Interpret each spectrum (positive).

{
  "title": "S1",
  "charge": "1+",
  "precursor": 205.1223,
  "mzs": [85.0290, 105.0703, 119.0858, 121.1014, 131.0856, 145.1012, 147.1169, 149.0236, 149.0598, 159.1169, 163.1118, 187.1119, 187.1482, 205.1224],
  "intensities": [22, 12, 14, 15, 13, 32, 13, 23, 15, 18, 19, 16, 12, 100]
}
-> The ion is C13H17O2+. Estimated probability 1.00. It comes off at 473 s.
Peak formulas, by exact mass: 205.1224 = precursor; 187.1119 = C13H15O+; 163.1118 = C11H15O+; 159.1169 = C12H15+; 149.0598 = C9H9O2+; 147.1169 = C11H15+; 145.1012 = C11H13+; 131.0856 = C10H11+; 119.0858 = C9H11+; 105.0703 = C8H9+; 85.0290 = C4H5O2+

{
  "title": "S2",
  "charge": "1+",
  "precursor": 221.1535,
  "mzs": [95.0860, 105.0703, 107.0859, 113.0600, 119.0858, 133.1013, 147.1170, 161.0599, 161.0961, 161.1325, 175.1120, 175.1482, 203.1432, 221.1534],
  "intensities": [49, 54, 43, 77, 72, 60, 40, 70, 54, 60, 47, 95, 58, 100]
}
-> The ion is C14H21O2+. Estimated probability 1.00. It comes off at 474 s.
Peak formulas, by exact mass: 221.1534 = precursor; 203.1432 = C14H19O+; 175.1482 = C13H19+; 175.1120 = C12H15O+; 161.1325 = C12H17+; 161.0961 = C11H13O+; 147.1170 = C11H15+; 119.0858 = C9H11+; 113.0600 = C6H9O2+; 107.0859 = C8H11+; 105.0703 = C8H9+; 95.0860 = C7H11+

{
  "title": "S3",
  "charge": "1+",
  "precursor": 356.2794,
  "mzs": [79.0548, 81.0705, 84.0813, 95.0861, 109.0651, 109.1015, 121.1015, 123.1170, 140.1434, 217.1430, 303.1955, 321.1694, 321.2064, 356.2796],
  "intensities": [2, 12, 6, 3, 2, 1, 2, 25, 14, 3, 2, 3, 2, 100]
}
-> Likely formula C20H37NO4 ([M+H]+, ion C20H38NO4+). Class: Fatty Acyls. Estimated probability 0.96. It comes off at 477 s.
Peak formulas, by exact mass: 356.2796 = precursor; 217.1430 = C11H21O4+; 140.1434 = C9H18N+; 123.1170 = C9H15+; 109.1015 = C8H13+; 109.0651 = C7H9O+; 95.0861 = C7H11+; 84.0813 = C5H10N+; 81.0705 = C6H9+; 79.0548 = C6H7+

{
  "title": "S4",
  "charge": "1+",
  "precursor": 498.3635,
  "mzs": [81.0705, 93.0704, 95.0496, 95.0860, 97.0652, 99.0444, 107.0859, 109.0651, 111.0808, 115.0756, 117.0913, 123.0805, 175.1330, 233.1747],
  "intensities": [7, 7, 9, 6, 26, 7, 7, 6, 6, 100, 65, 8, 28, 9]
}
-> Likely formula C24H48O9 ([M+NH4]+, ion C24H52NO9+). Estimated probability 0.91. It comes off at 480 s.
Peak formulas, by exact mass: 233.1747 = C12H25O4+; 175.1330 = C9H19O3+; 117.0913 = C6H13O2+; 115.0756 = C6H11O2+; 111.0808 = C7H11O+; 109.0651 = C7H9O+; 107.0859 = C8H11+; 99.0444 = C5H7O2+; 97.0652 = C6H9O+; 95.0860 = C7H11+; 95.0496 = C6H7O+; 93.0704 = C7H9+; 81.0705 = C6H9+

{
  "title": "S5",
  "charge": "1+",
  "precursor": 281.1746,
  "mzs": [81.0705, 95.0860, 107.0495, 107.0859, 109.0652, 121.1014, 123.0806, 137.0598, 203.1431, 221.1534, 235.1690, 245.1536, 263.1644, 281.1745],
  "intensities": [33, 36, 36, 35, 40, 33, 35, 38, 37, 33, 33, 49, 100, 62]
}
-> The ion is C16H25O4+. Estimated probability 1.00. It comes off at 481 s.
Peak formulas, by exact mass: 281.1745 = precursor; 263.1644 = C16H23O3+; 245.1536 = C16H21O2+; 235.1690 = C15H23O2+; 221.1534 = C14H21O2+; 203.1431 = C14H19O+; 137.0598 = C8H9O2+; 109.0652 = C7H9O+; 107.0859 = C8H11+; 107.0495 = C7H7O+; 95.0860 = C7H11+; 81.0705 = C6H9+

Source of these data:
Study organism: Lingulodinium
MS platform: Q Exactive
Sample metadata: material: sea spray aerosol (PPL extracted); setting: coastal pier, red tide bloom; method: positive mode
Study: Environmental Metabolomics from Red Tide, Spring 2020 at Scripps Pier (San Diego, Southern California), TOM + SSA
